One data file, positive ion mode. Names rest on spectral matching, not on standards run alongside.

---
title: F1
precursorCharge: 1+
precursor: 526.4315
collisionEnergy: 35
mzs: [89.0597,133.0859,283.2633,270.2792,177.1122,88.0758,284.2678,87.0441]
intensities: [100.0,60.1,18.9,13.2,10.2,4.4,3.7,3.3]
Likely formula C27H56O8 ([M+NH4]+, ion C27H60NO8+). Class: Organooxygen compounds. (p = 0.94). tR 9.6 min.
Annotated peaks: m/z 270.2792 C17H36NO+ | m/z 283.2633 C18H35O2+
Structure candidates for C27H56O8 [M+NH4]+, most likely first: CCCCCCCCCCCCCOCCOCCOCCOCCOCCOCCOCCO (0.19) | CCCCCCCCCCCC(C)OCCOCCOCCOCCOCCOCCOCCO (in silico) (0.10) | other (0.71)

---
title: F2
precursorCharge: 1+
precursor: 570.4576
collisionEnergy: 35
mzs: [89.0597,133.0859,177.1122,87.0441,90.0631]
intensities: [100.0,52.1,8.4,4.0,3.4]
Likely formula C29H60O9 ([M+NH4]+, ion C29H64NO9+). Class: Organooxygen compounds. (p = 0.95). tR 9.6 min.
Annotated peaks: m/z 87.0441 C4H7O2+ | m/z 89.0597 C4H9O2+ | m/z 133.0859 C6H13O3+ | m/z 177.1122 C8H17O4+
Structure candidates for C29H60O9 [M+NH4]+, most likely first: CCCCCCCCCCCC(C)OCCOCCOCCOCCOCCOCCOCCOCCO (0.26) | CCCCCCCCCCCCCOCCOCCOCCOCCOCCOCCOCCOCCO (0.14) | CCCCCCCCCCC(CC)OCCOCCOCCOCCOCCOCCOCCOCCO (in silico) (0.04) | CCCCCCC(CCCCCC)OCCOCCOCCOCCOCCOCCOCCOCCO (in silico) (0.03) | other (0.53)

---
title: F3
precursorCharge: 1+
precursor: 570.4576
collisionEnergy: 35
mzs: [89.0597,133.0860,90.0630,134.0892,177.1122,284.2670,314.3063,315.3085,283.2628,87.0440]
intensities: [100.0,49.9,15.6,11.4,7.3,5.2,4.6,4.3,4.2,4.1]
Likely formula C29H60O9 ([M+NH4]+, ion C29H64NO9+). Class: Organooxygen compounds. (p = 0.94). tR 9.6 min.
Annotated peaks: m/z 87.0440 C4H7O2+ | m/z 89.0597 C4H9O2+ | m/z 133.0860 C6H13O3+ | m/z 177.1122 C8H17O4+ | m/z 283.2628 C18H35O2+
Structure candidates for C29H60O9 [M+NH4]+, most likely first: CCCCCCCCCCCC(C)OCCOCCOCCOCCOCCOCCOCCOCCO (0.26) | CCCCCCCCCCCCCOCCOCCOCCOCCOCCOCCOCCOCCO (0.14) | CCCCCCCCCCC(CC)OCCOCCOCCOCCOCCOCCOCCOCCO (in silico) (0.04) | CCCCCCC(CCCCCC)OCCOCCOCCOCCOCCOCCOCCOCCO (in silico) (0.03) | other (0.53)

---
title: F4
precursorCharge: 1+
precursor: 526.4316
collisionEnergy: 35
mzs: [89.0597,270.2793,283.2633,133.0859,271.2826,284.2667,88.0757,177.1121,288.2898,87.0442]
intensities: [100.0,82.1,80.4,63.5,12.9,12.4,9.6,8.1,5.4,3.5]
Composition C27H60NO8+; not identified further. Class: Organooxygen compounds. (p = 0.96). tR 9.6 min.
Annotated peaks: m/z 270.2793 C17H36NO+ | m/z 283.2633 C18H35O2+ | m/z 288.2898 C17H38NO2+

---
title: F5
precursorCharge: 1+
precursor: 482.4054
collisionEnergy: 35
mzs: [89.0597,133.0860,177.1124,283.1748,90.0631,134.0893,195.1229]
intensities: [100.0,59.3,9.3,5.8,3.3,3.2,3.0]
Likely formula C25H52O7 ([M+NH4]+, ion C25H56NO7+). (p = 0.91). tR 9.6 min.
Annotated peaks: m/z 283.1748 C12H27O7+
Structure candidates for C25H52O7 [M+NH4]+, most likely first: CCCCCCCCCCCCCOCCOCCOCCOCCOCCOCCO (0.28) | CCCCCCCCCCCC(C)OCCOCCOCCOCCOCCOCCO (in silico) (0.06) | other (0.66)

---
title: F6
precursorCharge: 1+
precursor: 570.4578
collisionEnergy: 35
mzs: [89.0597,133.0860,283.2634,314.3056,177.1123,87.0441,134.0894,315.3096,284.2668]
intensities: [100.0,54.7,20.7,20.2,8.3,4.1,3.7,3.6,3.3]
Likely formula C29H60O9 ([M+NH4]+, ion C29H64NO9+). (p = 0.92). tR 9.6 min.
Annotated peaks: m/z 87.0441 C4H7O2+ | m/z 89.0597 C4H9O2+ | m/z 133.0860 C6H13O3+ | m/z 177.1123 C8H17O4+ | m/z 283.2634 C18H35O2+
Structure candidates for C29H60O9 [M+NH4]+, most likely first: CCCCCCCCCCCC(C)OCCOCCOCCOCCOCCOCCOCCOCCO (0.26) | CCCCCCCCCCCCCOCCOCCOCCOCCOCCOCCOCCOCCO (0.14) | CCCCCCCCCCC(CC)OCCOCCOCCOCCOCCOCCOCCOCCO (in silico) (0.04) | CCCCCCC(CCCCCC)OCCOCCOCCOCCOCCOCCOCCOCCO (in silico) (0.03) | other (0.53)

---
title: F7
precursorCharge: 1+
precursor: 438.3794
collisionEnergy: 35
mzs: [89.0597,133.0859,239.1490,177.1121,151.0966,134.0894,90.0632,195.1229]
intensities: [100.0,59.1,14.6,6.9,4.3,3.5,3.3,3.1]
Likely formula C23H48O6 ([M+NH4]+, ion C23H52NO6+). (p = 0.90). tR 9.6 min.
Annotated peaks: m/z 151.0966 C6H15O4+ | m/z 239.1490 C10H23O6+
Structure candidates for C23H48O6 [M+NH4]+, most likely first: 2-[2-[2-[2-(2-tridecoxyethoxy)ethoxy]ethoxy]ethoxy]ethanol, CCCCCCCCCCCCCOCCOCCOCCOCCOCCO (0.13) | CCCCCCCCCCCC(C)OCCOCCOCCOCCOCCO (in silico) (0.08) | CCCCCCCC(CCCCC)OCCOCCOCCOCCOCCO (0.03) | other (0.76)

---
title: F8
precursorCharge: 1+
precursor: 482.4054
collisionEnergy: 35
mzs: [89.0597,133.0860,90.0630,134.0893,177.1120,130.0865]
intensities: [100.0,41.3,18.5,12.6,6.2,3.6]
Likely formula C25H52O7 ([M+NH4]+, ion C25H56NO7+). Class: Organooxygen compounds. (p = 0.96). tR 9.6 min.
Structure candidates for C25H52O7 [M+NH4]+, most likely first: CCCCCCCCCCCCCOCCOCCOCCOCCOCCOCCO (0.38) | other (0.62)

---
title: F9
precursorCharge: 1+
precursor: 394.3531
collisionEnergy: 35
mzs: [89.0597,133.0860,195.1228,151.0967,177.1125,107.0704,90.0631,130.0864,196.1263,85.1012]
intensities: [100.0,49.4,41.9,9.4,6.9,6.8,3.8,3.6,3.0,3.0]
Likely formula C21H44O5 ([M+NH4]+, ion C21H48NO5+). (p = 0.98). tR 9.6 min.
Annotated peaks: m/z 107.0704 C4H11O3+ | m/z 151.0967 C6H15O4+ | m/z 195.1228 C8H19O5+
Structure candidates for C21H44O5 [M+NH4]+, most likely first: 2-[2-[2-(2-tridecoxyethoxy)ethoxy]ethoxy]ethanol, CCCCCCCCCCCCCOCCOCCOCCOCCO (0.13) | 2-[2-[2-(2-tridecan-7-yloxyethoxy)ethoxy]ethoxy]ethanol, CCCCCCC(CCCCCC)OCCOCCOCCOCCO (0.06) | CCCCCCCCCCCC(C)OCCOCCOCCOCCO (in silico) (0.04) | other (0.77)

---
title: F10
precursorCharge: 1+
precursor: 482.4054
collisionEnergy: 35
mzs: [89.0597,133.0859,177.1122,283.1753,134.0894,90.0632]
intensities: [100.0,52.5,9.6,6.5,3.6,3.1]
Likely formula C25H52O7 ([M+NH4]+, ion C25H56NO7+). (p = 0.92). tR 9.7 min.
Annotated peaks: m/z 283.1753 C12H27O7+
Structure candidates for C25H52O7 [M+NH4]+, most likely first: CCCCCCCCCCCCCOCCOCCOCCOCCOCCOCCO (0.21) | CCCCCCCCCCCC(C)OCCOCCOCCOCCOCCOCCO (in silico) (0.12) | CC(C)CCCCCCCCCCOCCOCCOCCOCCOCCOCCO (0.03) | other (0.64)

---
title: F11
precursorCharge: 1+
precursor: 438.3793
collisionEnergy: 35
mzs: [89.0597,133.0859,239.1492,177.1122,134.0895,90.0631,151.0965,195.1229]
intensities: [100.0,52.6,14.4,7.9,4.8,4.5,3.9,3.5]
Likely formula C23H48O6 ([M+NH4]+, ion C23H52NO6+). (p = 0.90). tR 9.7 min.
Annotated peaks: m/z 239.1492 C10H23O6+
Structure candidates for C23H48O6 [M+NH4]+, most likely first: 2-[2-[2-[2-(2-tridecoxyethoxy)ethoxy]ethoxy]ethoxy]ethanol, CCCCCCCCCCCCCOCCOCCOCCOCCOCCO (0.13) | CCCCCCCCCCCC(C)OCCOCCOCCOCCOCCO (in silico) (0.08) | CCCCCCCC(CCCCC)OCCOCCOCCOCCOCCO (0.03) | other (0.76)

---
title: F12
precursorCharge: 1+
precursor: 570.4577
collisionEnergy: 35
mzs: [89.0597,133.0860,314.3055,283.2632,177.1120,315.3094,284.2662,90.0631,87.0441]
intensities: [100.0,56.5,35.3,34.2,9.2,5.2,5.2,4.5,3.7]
Likely formula C29H60O9 ([M+NH4]+, ion C29H64NO9+). (p = 0.90). tR 9.7 min.
Annotated peaks: m/z 89.0597 C4H9O2+ | m/z 133.0860 C6H13O3+ | m/z 177.1120 C8H17O4+ | m/z 283.2632 C18H35O2+
Structure candidates for C29H60O9 [M+NH4]+, most likely first: CCCCCCCCCCCC(C)OCCOCCOCCOCCOCCOCCOCCOCCO (0.26) | CCCCCCCCCCCCCOCCOCCOCCOCCOCCOCCOCCOCCO (0.14) | CCCCCCCCCCC(CC)OCCOCCOCCOCCOCCOCCOCCOCCO (in silico) (0.04) | CCCCCCC(CCCCCC)OCCOCCOCCOCCOCCOCCOCCOCCO (in silico) (0.03) | other (0.53)

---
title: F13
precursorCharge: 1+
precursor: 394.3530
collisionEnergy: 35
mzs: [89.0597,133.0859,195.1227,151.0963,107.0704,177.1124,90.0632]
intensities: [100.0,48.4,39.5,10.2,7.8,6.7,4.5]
Likely formula C21H44O5 ([M+NH4]+, ion C21H48NO5+). (p = 0.98). tR 9.7 min.
Annotated peaks: m/z 107.0704 C4H11O3+ | m/z 151.0963 C6H15O4+ | m/z 195.1227 C8H19O5+
Structure candidates for C21H44O5 [M+NH4]+, most likely first: 2-[2-[2-(2-tridecoxyethoxy)ethoxy]ethoxy]ethanol, CCCCCCCCCCCCCOCCOCCOCCOCCO (0.13) | 2-[2-[2-(2-tridecan-7-yloxyethoxy)ethoxy]ethoxy]ethanol, CCCCCCC(CCCCCC)OCCOCCOCCOCCO (0.06) | CCCCCCCCCCCC(C)OCCOCCOCCOCCO (in silico) (0.04) | other (0.77)

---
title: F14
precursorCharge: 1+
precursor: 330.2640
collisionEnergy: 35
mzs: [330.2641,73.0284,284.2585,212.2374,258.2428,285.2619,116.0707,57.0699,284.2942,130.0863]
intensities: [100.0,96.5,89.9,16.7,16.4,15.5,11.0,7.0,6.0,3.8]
Composition C18H36NO4+; not identified further. (p = 0.96). tR 9.7 min.
Annotated peaks: m/z 57.0699 C4H9+ | m/z 73.0284 C3H5O2+ | m/z 116.0707 C5H10NO2+ | m/z 212.2374 C14H30N+ | m/z 258.2428 C15H32NO2+ (C3H4O2 lost) | m/z 284.2585 C17H34NO2+ (CH2O2 lost) | m/z 330.2641 C18H36NO4+ (precursor)

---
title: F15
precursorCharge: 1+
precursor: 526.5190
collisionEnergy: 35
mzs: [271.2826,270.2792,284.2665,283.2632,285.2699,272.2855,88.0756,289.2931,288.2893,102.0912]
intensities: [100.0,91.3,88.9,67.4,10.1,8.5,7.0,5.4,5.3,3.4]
No annotation. tR 9.7 min.

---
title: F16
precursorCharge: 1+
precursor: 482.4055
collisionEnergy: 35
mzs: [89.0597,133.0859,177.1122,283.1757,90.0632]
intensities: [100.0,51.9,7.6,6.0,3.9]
Likely formula C25H52O7 ([M+NH4]+, ion C25H56NO7+). (p = 0.91). tR 9.7 min.
Annotated peaks: m/z 283.1757 C12H27O7+
Structure candidates for C25H52O7 [M+NH4]+, most likely first: CCCCCCCCCCCCCOCCOCCOCCOCCOCCOCCO (0.28) | CCCCCCCCCCCC(C)OCCOCCOCCOCCOCCOCCO (in silico) (0.06) | other (0.66)

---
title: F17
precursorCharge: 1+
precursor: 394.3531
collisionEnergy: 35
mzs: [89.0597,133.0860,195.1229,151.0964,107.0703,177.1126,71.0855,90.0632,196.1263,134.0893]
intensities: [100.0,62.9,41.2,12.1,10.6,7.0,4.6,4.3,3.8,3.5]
Likely formula C21H44O5 ([M+NH4]+, ion C21H48NO5+). (p = 0.98). tR 9.7 min.
Annotated peaks: m/z 71.0855 C5H11+ | m/z 107.0703 C4H11O3+ | m/z 151.0964 C6H15O4+ | m/z 195.1229 C8H19O5+
Structure candidates for C21H44O5 [M+NH4]+, most likely first: 2-[2-[2-(2-tridecoxyethoxy)ethoxy]ethoxy]ethanol, CCCCCCCCCCCCCOCCOCCOCCOCCO (0.13) | 2-[2-[2-(2-tridecan-7-yloxyethoxy)ethoxy]ethoxy]ethanol, CCCCCCC(CCCCCC)OCCOCCOCCOCCO (0.06) | CCCCCCCCCCCC(C)OCCOCCOCCOCCO (in silico) (0.04) | other (0.77)

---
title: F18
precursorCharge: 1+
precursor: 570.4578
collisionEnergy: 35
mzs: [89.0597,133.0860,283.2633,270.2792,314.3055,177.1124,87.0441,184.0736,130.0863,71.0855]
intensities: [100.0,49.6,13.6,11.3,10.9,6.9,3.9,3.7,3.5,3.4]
Likely formula C29H60O9 ([M+NH4]+, ion C29H64NO9+). (p = 0.92). tR 9.7 min.
Annotated peaks: m/z 89.0597 C4H9O2+ | m/z 133.0860 C6H13O3+ | m/z 177.1124 C8H17O4+ | m/z 270.2792 C17H36NO+ | m/z 283.2633 C18H35O2+
Structure candidates for C29H60O9 [M+NH4]+, most likely first: CCCCCCCCCCCC(C)OCCOCCOCCOCCOCCOCCOCCOCCO (0.26) | CCCCCCCCCCCCCOCCOCCOCCOCCOCCOCCOCCOCCO (0.14) | CCCCCCCCCCC(CC)OCCOCCOCCOCCOCCOCCOCCOCCO (in silico) (0.04) | CCCCCCC(CCCCCC)OCCOCCOCCOCCOCCOCCOCCOCCO (in silico) (0.03) | other (0.53)

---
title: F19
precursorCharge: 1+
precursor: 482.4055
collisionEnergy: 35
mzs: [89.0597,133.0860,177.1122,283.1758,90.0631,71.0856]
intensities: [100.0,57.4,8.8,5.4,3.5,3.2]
Likely formula C25H52O7 ([M+NH4]+, ion C25H56NO7+). Class: Organooxygen compounds. (p = 0.92). tR 9.7 min.
Annotated peaks: m/z 283.1758 C12H27O7+
Structure candidates for C25H52O7 [M+NH4]+, most likely first: CCCCCCCCCCCCCOCCOCCOCCOCCOCCOCCO (0.21) | CCCCCCCCCCCC(C)OCCOCCOCCOCCOCCOCCO (in silico) (0.12) | CC(C)CCCCCCCCCCOCCOCCOCCOCCOCCOCCO (0.03) | other (0.64)

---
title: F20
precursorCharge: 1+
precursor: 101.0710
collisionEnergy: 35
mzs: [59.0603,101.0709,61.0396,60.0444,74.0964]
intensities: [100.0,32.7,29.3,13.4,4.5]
Likely formula C4H8N2O ([M+H]+, ion C4H9N2O+). Class: Carboxylic acids and derivatives. (p = 0.80). tR 9.7 min.
Annotated peaks: m/z 59.0603 C2H7N2+ (C2H2O lost) | m/z 60.0444 C2H6NO+ (C2H3N lost) | m/z 101.0709 C4H9N2O+ (precursor)
Structure candidates for C4H8N2O [M+H]+, most likely first: N-(1-aminoethylidene)acetamide, CC(=O)N=C(C)N (0.20) | N-(methyliminomethyl)acetamide, CN=CNC(C)=O (0.05) | other (0.75)

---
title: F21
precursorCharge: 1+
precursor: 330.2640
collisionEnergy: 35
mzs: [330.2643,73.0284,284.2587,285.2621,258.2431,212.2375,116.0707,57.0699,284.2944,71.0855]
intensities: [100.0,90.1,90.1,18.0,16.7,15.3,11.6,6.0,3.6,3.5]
Composition C18H36NO4+; not identified further. Class: Carboxylic acids and derivatives. (p = 0.96). tR 9.7 min.
Annotated peaks: m/z 57.0699 C4H9+ | m/z 73.0284 C3H5O2+ | m/z 116.0707 C5H10NO2+ | m/z 212.2375 C14H30N+ | m/z 258.2431 C15H32NO2+ (C3H4O2 lost) | m/z 284.2587 C17H34NO2+ (CH2O2 lost) | m/z 330.2643 C18H36NO4+ (precursor)

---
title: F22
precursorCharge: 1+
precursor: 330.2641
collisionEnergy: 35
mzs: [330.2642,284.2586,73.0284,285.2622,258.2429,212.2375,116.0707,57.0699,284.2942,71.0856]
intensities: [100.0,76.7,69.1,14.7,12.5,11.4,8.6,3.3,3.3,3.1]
Composition C18H36NO4+; not identified further. (p = 0.96). tR 9.7 min.
Annotated peaks: m/z 57.0699 C4H9+ | m/z 71.0856 C5H11+ | m/z 73.0284 C3H5O2+ | m/z 116.0707 C5H10NO2+ | m/z 212.2375 C14H30N+ | m/z 258.2429 C15H32NO2+ (C3H4O2 lost) | m/z 284.2586 C17H34NO2+ (CH2O2 lost) | m/z 330.2642 C18H36NO4+ (precursor)

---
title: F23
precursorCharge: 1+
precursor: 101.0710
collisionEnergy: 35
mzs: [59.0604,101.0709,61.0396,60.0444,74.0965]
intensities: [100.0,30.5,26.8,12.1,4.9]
Likely formula C4H8N2O ([M+H]+, ion C4H9N2O+). (p = 0.81). tR 9.7 min.
Annotated peaks: m/z 59.0604 C2H7N2+ (C2H2O lost) | m/z 60.0444 C2H6NO+ (C2H3N lost) | m/z 101.0709 C4H9N2O+ (precursor)
Structure candidates for C4H8N2O [M+H]+, most likely first: N-(1-aminoethylidene)acetamide, CC(=O)N=C(C)N (0.20) | N-(methyliminomethyl)acetamide, CN=CNC(C)=O (0.05) | other (0.75)

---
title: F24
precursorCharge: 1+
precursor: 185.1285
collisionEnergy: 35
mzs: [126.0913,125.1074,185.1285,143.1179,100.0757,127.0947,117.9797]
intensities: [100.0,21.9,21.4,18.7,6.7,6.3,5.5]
Likely formula C9H16N2O2 ([M+H]+, ion C9H17N2O2+). (p = 0.88). tR 9.7 min.
Annotated peaks: m/z 100.0757 C5H10NO+ (C4H7NO lost) | m/z 125.1074 C7H13N2+ (C2H4O2 lost) | m/z 126.0913 C7H12NO+ (C2H5NO lost) | m/z 143.1179 C7H15N2O+ (C2H2O lost) | m/z 185.1285 C9H17N2O2+ (precursor)
Structure candidates for C9H16N2O2 [M+H]+, most likely first: N-[3-(2-oxopyrrolidin-1-yl)propyl]acetamide, CC(=O)NCCCN1CCCC1=O (0.26) | other (0.74)

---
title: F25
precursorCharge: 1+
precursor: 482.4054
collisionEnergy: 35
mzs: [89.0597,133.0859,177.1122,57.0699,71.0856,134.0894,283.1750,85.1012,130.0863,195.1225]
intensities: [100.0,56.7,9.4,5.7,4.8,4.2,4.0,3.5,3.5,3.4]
Likely formula C25H52O7 ([M+NH4]+, ion C25H56NO7+). (p = 0.97). tR 9.7 min.
Annotated peaks: m/z 57.0699 C4H9+ | m/z 71.0856 C5H11+
Structure candidates for C25H52O7 [M+NH4]+, most likely first: CCCCCCCCCCCCCOCCOCCOCCOCCOCCOCCO (0.30) | CC(C)CCCCCCCCCCOCCOCCOCCOCCOCCOCCO (0.11) | other (0.59)

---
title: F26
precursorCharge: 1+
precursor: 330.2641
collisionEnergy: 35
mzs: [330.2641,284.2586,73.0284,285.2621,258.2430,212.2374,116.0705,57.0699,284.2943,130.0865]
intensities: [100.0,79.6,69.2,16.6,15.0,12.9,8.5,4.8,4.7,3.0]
Composition C18H36NO4+; not identified further. (p = 0.96). tR 9.7 min.
Annotated peaks: m/z 57.0699 C4H9+ | m/z 73.0284 C3H5O2+ | m/z 116.0705 C5H10NO2+ | m/z 212.2374 C14H30N+ | m/z 258.2430 C15H32NO2+ (C3H4O2 lost) | m/z 284.2586 C17H34NO2+ (CH2O2 lost) | m/z 330.2641 C18H36NO4+ (precursor)

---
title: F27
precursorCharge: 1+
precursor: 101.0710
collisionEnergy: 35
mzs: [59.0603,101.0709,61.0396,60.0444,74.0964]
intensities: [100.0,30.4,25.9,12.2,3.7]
Likely formula C4H8N2O ([M+H]+, ion C4H9N2O+). (p = 0.81). tR 9.7 min.
Annotated peaks: m/z 59.0603 C2H7N2+ (C2H2O lost) | m/z 60.0444 C2H6NO+ (C2H3N lost) | m/z 101.0709 C4H9N2O+ (precursor)
Structure candidates for C4H8N2O [M+H]+, most likely first: N-(1-aminoethylidene)acetamide, CC(=O)N=C(C)N (0.20) | N-(methyliminomethyl)acetamide, CN=CNC(C)=O (0.05) | other (0.75)

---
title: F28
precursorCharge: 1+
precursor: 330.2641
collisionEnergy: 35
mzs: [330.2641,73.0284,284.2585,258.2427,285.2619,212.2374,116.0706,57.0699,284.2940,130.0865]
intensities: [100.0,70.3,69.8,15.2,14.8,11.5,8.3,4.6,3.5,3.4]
Composition C18H36NO4+; not identified further. (p = 0.96). tR 9.7 min.
Annotated peaks: m/z 57.0699 C4H9+ | m/z 73.0284 C3H5O2+ | m/z 116.0706 C5H10NO2+ | m/z 130.0865 C6H12NO2+ | m/z 212.2374 C14H30N+ | m/z 258.2427 C15H32NO2+ (C3H4O2 lost) | m/z 284.2585 C17H34NO2+ (CH2O2 lost) | m/z 330.2641 C18H36NO4+ (precursor)

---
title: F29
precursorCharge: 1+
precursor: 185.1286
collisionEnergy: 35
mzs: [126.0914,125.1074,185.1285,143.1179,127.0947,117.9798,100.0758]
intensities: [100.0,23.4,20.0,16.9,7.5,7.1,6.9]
Composition C9H17N2O2+; not identified further. (p = 1.00). tR 9.7 min.
Annotated peaks: m/z 100.0758 C5H10NO+ (C4H7NO lost) | m/z 125.1074 C7H13N2+ (C2H4O2 lost) | m/z 126.0914 C7H12NO+ (C2H5NO lost) | m/z 143.1179 C7H15N2O+ (C2H2O lost) | m/z 185.1285 C9H17N2O2+ (precursor)

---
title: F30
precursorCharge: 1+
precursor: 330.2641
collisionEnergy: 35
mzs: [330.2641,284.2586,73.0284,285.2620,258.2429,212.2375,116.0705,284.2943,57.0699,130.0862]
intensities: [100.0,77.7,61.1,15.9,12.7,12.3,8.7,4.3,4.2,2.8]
Composition C18H36NO4+; not identified further. (p = 0.96). tR 9.8 min.
Annotated peaks: m/z 57.0699 C4H9+ | m/z 73.0284 C3H5O2+ | m/z 116.0705 C5H10NO2+ | m/z 212.2375 C14H30N+ | m/z 258.2429 C15H32NO2+ (C3H4O2 lost) | m/z 284.2586 C17H34NO2+ (CH2O2 lost) | m/z 330.2641 C18H36NO4+ (precursor)

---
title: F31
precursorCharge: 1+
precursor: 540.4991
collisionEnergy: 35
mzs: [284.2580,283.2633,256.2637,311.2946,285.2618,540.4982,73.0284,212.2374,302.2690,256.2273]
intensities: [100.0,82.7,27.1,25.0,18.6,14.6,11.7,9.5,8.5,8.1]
Best ion formula, uncertain: C33H66NO4+. (p = 0.78). tR 9.8 min.
Annotated peaks: m/z 73.0284 C3H5O2+ | m/z 212.2374 C14H30N+ | m/z 256.2273 C15H30NO2+ | m/z 256.2637 C16H34NO+ | m/z 283.2633 C18H35O2+ | m/z 284.2580 C17H34NO2+ | m/z 302.2690 C17H36NO3+ | m/z 311.2946 C20H39O2+ | m/z 540.4982 C33H66NO4+ (precursor)

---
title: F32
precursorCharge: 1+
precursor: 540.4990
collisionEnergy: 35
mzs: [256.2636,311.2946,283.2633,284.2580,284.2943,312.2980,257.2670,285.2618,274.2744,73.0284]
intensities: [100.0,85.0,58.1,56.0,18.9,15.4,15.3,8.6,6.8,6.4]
Best ion formula, uncertain: C33H66NO4+. (p = 0.78). tR 9.8 min.
Annotated peaks: m/z 73.0284 C3H5O2+ | m/z 256.2636 C16H34NO+ | m/z 274.2744 C16H36NO2+ | m/z 283.2633 C18H35O2+ | m/z 284.2580 C17H34NO2+ | m/z 284.2943 C18H38NO+ | m/z 311.2946 C20H39O2+

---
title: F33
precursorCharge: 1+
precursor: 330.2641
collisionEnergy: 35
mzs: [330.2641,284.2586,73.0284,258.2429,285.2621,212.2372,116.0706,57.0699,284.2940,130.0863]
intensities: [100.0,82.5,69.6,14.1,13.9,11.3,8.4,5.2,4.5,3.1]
Composition C18H36NO4+; not identified further. (p = 0.96). tR 9.8 min.
Annotated peaks: m/z 57.0699 C4H9+ | m/z 73.0284 C3H5O2+ | m/z 116.0706 C5H10NO2+ | m/z 212.2372 C14H30N+ | m/z 258.2429 C15H32NO2+ (C3H4O2 lost) | m/z 284.2586 C17H34NO2+ (CH2O2 lost) | m/z 330.2641 C18H36NO4+ (precursor)

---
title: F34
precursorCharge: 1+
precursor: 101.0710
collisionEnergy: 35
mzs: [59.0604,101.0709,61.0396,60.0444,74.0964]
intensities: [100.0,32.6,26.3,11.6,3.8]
Likely formula C4H8N2O ([M+H]+, ion C4H9N2O+). (p = 0.81). tR 9.8 min.
Annotated peaks: m/z 59.0604 C2H7N2+ (C2H2O lost) | m/z 60.0444 C2H6NO+ (C2H3N lost) | m/z 101.0709 C4H9N2O+ (precursor)
Structure candidates for C4H8N2O [M+H]+, most likely first: N-(1-aminoethylidene)acetamide, CC(=O)N=C(C)N (0.20) | N-(methyliminomethyl)acetamide, CN=CNC(C)=O (0.05) | other (0.75)

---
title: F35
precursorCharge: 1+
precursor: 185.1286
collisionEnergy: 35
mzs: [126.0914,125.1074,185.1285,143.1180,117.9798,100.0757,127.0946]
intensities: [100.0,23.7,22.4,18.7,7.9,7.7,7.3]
Composition C9H17N2O2+; not identified further. (p = 1.00). tR 9.8 min.
Annotated peaks: m/z 100.0757 C5H10NO+ (C4H7NO lost) | m/z 125.1074 C7H13N2+ (C2H4O2 lost) | m/z 126.0914 C7H12NO+ (C2H5NO lost) | m/z 143.1180 C7H15N2O+ (C2H2O lost) | m/z 185.1285 C9H17N2O2+ (precursor)

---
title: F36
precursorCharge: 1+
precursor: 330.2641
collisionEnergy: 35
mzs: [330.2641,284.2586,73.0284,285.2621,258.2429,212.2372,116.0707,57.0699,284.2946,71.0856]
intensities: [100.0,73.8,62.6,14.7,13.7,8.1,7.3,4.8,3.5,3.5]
Composition C18H36NO4+; not identified further. (p = 0.96). tR 9.8 min.
Annotated peaks: m/z 57.0699 C4H9+ | m/z 71.0856 C5H11+ | m/z 73.0284 C3H5O2+ | m/z 116.0707 C5H10NO2+ | m/z 212.2372 C14H30N+ | m/z 258.2429 C15H32NO2+ (C3H4O2 lost) | m/z 284.2586 C17H34NO2+ (CH2O2 lost) | m/z 330.2641 C18H36NO4+ (precursor)

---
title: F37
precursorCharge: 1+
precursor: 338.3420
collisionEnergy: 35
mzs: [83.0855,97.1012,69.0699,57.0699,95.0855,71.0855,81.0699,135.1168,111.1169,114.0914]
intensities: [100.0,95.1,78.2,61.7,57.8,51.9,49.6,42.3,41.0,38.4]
[M+H]+ of FA 22:1 amide, C22H43NO; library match, given at the level the spectrum supports. Double-bond position and branching are not determined. tR 9.8 min.
Annotated peaks: m/z 57.0699 C4H9+ | m/z 69.0699 C5H9+ | m/z 71.0855 C5H11+ | m/z 81.0699 C6H9+ | m/z 83.0855 C6H11+ | m/z 95.0855 C7H11+ | m/z 97.1012 C7H13+ | m/z 111.1169 C8H15+ | m/z 114.0914 C6H12NO+ | m/z 135.1168 C10H15+

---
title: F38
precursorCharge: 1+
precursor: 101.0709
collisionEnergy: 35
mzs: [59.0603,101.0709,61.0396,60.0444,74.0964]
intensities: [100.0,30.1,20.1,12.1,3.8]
Likely formula C4H8N2O ([M+H]+, ion C4H9N2O+). Class: Carboxylic acids and derivatives. (p = 0.81). tR 9.8 min.
Annotated peaks: m/z 59.0603 C2H7N2+ (C2H2O lost) | m/z 60.0444 C2H6NO+ (C2H3N lost) | m/z 101.0709 C4H9N2O+ (precursor)
Structure candidates for C4H8N2O [M+H]+, most likely first: N-(1-aminoethylidene)acetamide, CC(=O)N=C(C)N (0.20) | N-(methyliminomethyl)acetamide, CN=CNC(C)=O (0.05) | other (0.75)

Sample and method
Mass spectrometer: Thermo Orbitrap Exploris 480
This injection: run type: pooled QC; material: Urine; chromatography: Reversed phase; ACQUITY UPLC HSS C18 (100 x 2.1mm,1.8um)
Title: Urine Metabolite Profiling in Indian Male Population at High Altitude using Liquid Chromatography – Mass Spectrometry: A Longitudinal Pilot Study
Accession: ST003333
